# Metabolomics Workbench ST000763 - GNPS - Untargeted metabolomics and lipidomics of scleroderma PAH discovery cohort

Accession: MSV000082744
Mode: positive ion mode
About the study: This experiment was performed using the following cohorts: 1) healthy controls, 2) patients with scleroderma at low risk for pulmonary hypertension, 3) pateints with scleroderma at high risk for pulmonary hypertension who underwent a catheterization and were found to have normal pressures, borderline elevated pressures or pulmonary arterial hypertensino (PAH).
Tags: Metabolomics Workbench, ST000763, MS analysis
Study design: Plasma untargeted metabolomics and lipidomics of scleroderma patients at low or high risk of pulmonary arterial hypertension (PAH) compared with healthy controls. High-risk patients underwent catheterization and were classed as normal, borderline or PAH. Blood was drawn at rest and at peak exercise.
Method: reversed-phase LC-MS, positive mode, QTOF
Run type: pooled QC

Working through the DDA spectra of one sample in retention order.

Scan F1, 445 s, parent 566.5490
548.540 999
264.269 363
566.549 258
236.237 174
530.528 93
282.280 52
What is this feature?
Lipid: Cer 36:1;O2 (C36H71NO3, [M+H]+).
Peak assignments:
m/z 566.549 precursor
m/z 548.540 C36H70NO2+ (loss of H2O)
m/z 530.528 C36H68NO+ (loss of 2 H2O)
m/z 282.280 C18H36NO+
m/z 264.269 C18H34N+
m/z 236.237 C16H30N+

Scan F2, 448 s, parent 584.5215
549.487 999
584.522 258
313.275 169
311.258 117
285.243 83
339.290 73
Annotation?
Likely formula C35H66O5 ([M+NH4]+, ion C35H70NO5+). Likely class: Glycerolipids. Confidence 1.00.
Peak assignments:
m/z 584.522 precursor
m/z 549.487 C35H65O4+ (loss of H2O + NH3)
m/z 339.290 C21H39O3+
m/z 313.275 C19H37O3+
m/z 311.258 C19H35O3+
m/z 285.243 C17H33O3+

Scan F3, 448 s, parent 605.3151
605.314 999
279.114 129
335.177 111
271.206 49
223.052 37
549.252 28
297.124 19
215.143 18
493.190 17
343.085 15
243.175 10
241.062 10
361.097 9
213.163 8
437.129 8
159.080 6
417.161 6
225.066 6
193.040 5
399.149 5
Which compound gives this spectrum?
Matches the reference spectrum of Bis (2,4-di-tert-butylphenyl) pentaerythritol diphosphite. Formula C33H50O6P2, ion [M+H]+, structure CC(C)(C)c1ccc(OP2OCC3(CO2)COP(Oc2ccc(C(C)(C)C)cc2C(C)(C)C)OC3)c(C(C)(C)C)c1.
Peak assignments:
m/z 605.314 precursor
m/z 271.206 C19H27O+
m/z 243.175 C17H23O+
m/z 223.052 C11H12O3P+
m/z 215.143 C15H19O+
m/z 213.163 C16H21+
m/z 159.080 C11H11O+

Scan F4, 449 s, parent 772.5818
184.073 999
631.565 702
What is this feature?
Composition C43H83NO8P+; not identified further. Likely class: Glycerophospholipids. Confidence 0.94.
Peak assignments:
m/z 631.565 C41H75O4+
m/z 184.073 C5H15NO4P+

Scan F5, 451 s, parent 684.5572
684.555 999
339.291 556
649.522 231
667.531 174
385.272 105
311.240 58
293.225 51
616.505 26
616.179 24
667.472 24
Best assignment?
[M+NH4]+ of DG 18:1_22:6, C43H70O5 (rule-based lipid annotation).
Peak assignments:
m/z 684.555 precursor
m/z 667.531 C43H71O5+ (loss of NH3)
m/z 649.522 C43H69O4+ (loss of H2O + NH3)
m/z 385.272 C25H37O3+
m/z 339.291 C21H39O3+
m/z 293.225 C22H29+

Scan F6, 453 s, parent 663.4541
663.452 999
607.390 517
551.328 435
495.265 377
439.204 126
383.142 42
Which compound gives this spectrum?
Neutral formula C42H63O4P ([M+H]+); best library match Tris(2,4-di-tert-butylphenyl)phosphate, SMILES CC(C)(C)c1ccc(OP(=O)(Oc2ccc(C(C)(C)C)cc2C(C)(C)C)Oc2ccc(C(C)(C)C)cc2C(C)(C)C)c(C(C)(C)C)c1. Stereochemistry is not determined. Belongs to Organic acids and derivatives / Organic phosphoric acids and derivatives.
Peak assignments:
m/z 663.452 precursor
m/z 607.390 C38H56O4P+ (loss of C4H8)
m/z 551.328 C34H48O4P+
m/z 495.265 C30H40O4P+
m/z 439.204 C26H32O4P+
m/z 383.142 C22H24O4P+

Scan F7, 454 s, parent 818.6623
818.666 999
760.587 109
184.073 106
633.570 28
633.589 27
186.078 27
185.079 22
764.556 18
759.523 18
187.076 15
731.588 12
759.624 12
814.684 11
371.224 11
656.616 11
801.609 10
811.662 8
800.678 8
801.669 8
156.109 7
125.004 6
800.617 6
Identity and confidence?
[M+H]+ of PC 38:0, C46H92NO8P (rule-based lipid annotation).
Peak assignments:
m/z 818.666 precursor
m/z 760.587 C42H83NO8P+ (loss of C4H10)
m/z 759.624 C44H88O7P+ (loss of C2H5NO)
m/z 656.616 C40H82NO5+
m/z 633.589 C44H75NO+•
m/z 187.076 C12H11O2+
m/z 184.073 C5H15NO4P+

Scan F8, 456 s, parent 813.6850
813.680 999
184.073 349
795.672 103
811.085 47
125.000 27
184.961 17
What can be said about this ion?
SM 42:2;O2, C47H93N2O6P, [M+H]+; sphingomyelin by its class-specific fragments.
Peak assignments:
m/z 813.680 precursor
m/z 795.672 C47H92N2O5P+ (loss of H2O)
m/z 184.073 C5H15NO4P+
m/z 125.000 C2H6O4P+

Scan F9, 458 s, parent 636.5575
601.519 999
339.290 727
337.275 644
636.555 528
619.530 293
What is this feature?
Lipid: DG 18:1_18:2 (C39H70O5, [M+NH4]+).
Peak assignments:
m/z 636.555 precursor
m/z 619.530 C39H71O5+ (loss of NH3)
m/z 601.519 C39H69O4+ (loss of H2O + NH3)
m/z 339.290 C21H39O3+
m/z 337.275 C21H37O3+

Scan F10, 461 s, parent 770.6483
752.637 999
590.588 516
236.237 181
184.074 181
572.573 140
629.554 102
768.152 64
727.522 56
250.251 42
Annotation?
Likely formula C45H87NO8 ([M+H]+, ion C45H88NO8+). Likely class: Sphingolipids. Confidence 0.94.
Peak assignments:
m/z 752.637 C45H86NO7+ (loss of H2O)
m/z 590.588 C39H76NO2+
m/z 572.573 C39H74NO+
m/z 236.237 C16H30N+
m/z 184.074 C9H12O4+•

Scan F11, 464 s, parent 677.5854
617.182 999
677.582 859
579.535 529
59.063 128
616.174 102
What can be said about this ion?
Not annotated.

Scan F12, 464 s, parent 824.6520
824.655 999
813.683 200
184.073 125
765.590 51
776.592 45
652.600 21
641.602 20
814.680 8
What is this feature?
ether phosphatidylcholine; PC O-40:4; C48H90NO7P; [M+H]+. Only the total of carbons and double bonds is known.
Peak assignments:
m/z 824.655 precursor
m/z 776.592 C46H83NO6P+ (loss of C2H8O)
m/z 184.073 C5H15NO4P+

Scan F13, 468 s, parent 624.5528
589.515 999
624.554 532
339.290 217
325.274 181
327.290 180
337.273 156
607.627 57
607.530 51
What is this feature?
diacylglycerol; DG 35:2; C38H70O5; [M+NH4]+.
Peak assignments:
m/z 624.554 precursor
m/z 607.530 C38H71O5+ (loss of NH3)
m/z 339.290 C21H39O3+
m/z 337.273 C21H37O3+
m/z 327.290 C20H39O3+
m/z 325.274 C20H37O3+

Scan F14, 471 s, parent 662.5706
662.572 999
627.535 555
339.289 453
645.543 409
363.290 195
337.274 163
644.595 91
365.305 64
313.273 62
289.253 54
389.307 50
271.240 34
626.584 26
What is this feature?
Level 3: DG 38:4 | C41H72O5 | [M+NH4]+.
Peak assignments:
m/z 662.572 precursor
m/z 645.543 C41H73O5+ (loss of NH3)
m/z 627.535 C41H71O4+ (loss of H2O + NH3)
m/z 389.307 C25H41O3+
m/z 365.305 C23H41O3+
m/z 363.290 C23H39O3+
m/z 339.289 C21H39O3+
m/z 337.274 C21H37O3+
m/z 313.273 C19H37O3+
m/z 289.253 C20H33O+
m/z 271.240 C20H31+

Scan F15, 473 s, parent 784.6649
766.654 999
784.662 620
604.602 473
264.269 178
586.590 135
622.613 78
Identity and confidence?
Likely formula C46H89NO8 ([M+H]+, ion C46H90NO8+). Likely class: Sphingolipids. Confidence 1.00.
Peak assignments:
m/z 784.662 precursor
m/z 766.654 C46H88NO7+ (loss of H2O)
m/z 622.613 C40H80NO3+
m/z 604.602 C40H78NO2+
m/z 586.590 C40H76NO+
m/z 264.269 C18H34N+

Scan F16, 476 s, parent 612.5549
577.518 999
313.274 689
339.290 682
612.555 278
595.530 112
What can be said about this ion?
Level 3: DG 16:0_18:1 | C37H70O5 | [M+NH4]+.
Peak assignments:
m/z 612.555 precursor
m/z 595.530 C37H71O5+ (loss of NH3)
m/z 577.518 C37H69O4+ (loss of H2O + NH3)
m/z 339.290 C21H39O3+
m/z 313.274 C19H37O3+

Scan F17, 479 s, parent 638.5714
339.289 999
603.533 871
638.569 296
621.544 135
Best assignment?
Lipid: DG 18:1_18:1 (C39H72O5, [M+NH4]+). Chain lengths come from the fragments; sn-positions and double-bond positions are open.
Peak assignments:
m/z 638.569 precursor
m/z 621.544 C39H73O5+ (loss of NH3)
m/z 603.533 C39H71O4+ (loss of H2O + NH3)
m/z 339.289 C21H39O3+

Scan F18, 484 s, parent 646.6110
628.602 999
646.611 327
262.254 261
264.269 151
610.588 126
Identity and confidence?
Likely formula C42H79NO3 ([M+H]+, ion C42H80NO3+). Likely class: Sphingolipids. Confidence 0.99.
Peak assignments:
m/z 646.611 precursor
m/z 628.602 C42H78NO2+ (loss of H2O)
m/z 264.269 C18H34N+
m/z 262.254 C18H32N+

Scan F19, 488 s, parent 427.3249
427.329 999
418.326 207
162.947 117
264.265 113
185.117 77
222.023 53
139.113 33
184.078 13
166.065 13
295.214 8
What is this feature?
No annotation.

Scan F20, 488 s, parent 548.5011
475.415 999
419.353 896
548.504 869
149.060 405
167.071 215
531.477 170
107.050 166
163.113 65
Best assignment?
Composition C35H66NO3+; not identified further. Likely class: Fatty Acyls. Confidence 1.00.
Peak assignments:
m/z 548.504 precursor
m/z 531.477 C35H63O3+ (loss of NH3)
m/z 475.415 C31H55O3+ (loss of C4H11N)
m/z 419.353 C27H47O3+
m/z 167.071 C9H11O3+
m/z 163.113 C11H15O+
m/z 149.060 C9H9O2+
m/z 107.050 C7H7O+

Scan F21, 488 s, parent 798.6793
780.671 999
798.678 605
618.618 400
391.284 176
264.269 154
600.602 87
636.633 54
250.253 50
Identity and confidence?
Likely formula C47H91NO8 ([M+H]+, ion C47H92NO8+). Likely class: Sphingolipids. Confidence 1.00.
Peak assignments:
m/z 798.678 precursor
m/z 780.671 C47H90NO7+ (loss of H2O)
m/z 636.633 C41H82NO3+
m/z 618.618 C41H80NO2+
m/z 391.284 C24H39O4+
m/z 264.269 C18H34N+
m/z 250.253 C17H32N+

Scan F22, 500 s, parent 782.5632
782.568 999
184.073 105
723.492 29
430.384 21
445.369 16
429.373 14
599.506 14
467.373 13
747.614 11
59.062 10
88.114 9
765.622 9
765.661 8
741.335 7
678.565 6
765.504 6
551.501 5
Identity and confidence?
Composition C42H82NNaO8P+; not identified further. Likely class: Glycerophospholipids. Confidence 0.91.
Peak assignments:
m/z 782.568 precursor
m/z 723.492 C39H73NaO8P+ (loss of C3H9N)
m/z 599.506 C39H67O4+
m/z 445.369 C29H49O3+

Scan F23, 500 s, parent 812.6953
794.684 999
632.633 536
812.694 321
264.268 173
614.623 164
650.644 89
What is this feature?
Likely formula C48H93NO8 ([M+H]+, ion C48H94NO8+). Likely class: Sphingolipids. Confidence 1.00.
Peak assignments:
m/z 812.694 precursor
m/z 794.684 C48H92NO7+ (loss of H2O)
m/z 650.644 C42H84NO3+
m/z 632.633 C42H82NO2+
m/z 614.623 C42H80NO+
m/z 264.268 C18H34N+

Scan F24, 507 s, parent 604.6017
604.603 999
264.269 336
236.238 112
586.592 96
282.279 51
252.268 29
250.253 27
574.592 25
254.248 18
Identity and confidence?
Composition C40H78NO2+; not identified further. Likely class: Sphingolipids. Confidence 0.99.
Peak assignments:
m/z 604.603 precursor
m/z 586.592 C40H76NO+ (loss of H2O)
m/z 574.592 C39H76NO+ (loss of CH2O)
m/z 282.279 C18H36NO+
m/z 264.269 C18H34N+
m/z 254.248 C16H32NO+
m/z 252.268 C17H34N+
m/z 250.253 C17H32N+
m/z 236.238 C16H30N+

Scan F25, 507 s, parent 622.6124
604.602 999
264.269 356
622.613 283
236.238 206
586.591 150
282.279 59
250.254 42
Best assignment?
Lipid: Cer 40:1;O2 (C40H79NO3, [M+H]+).
Peak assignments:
m/z 622.613 precursor
m/z 604.602 C40H78NO2+ (loss of H2O)
m/z 586.591 C40H76NO+ (loss of 2 H2O)
m/z 282.279 C18H36NO+
m/z 264.269 C18H34N+
m/z 250.254 C17H32N+
m/z 236.238 C16H30N+
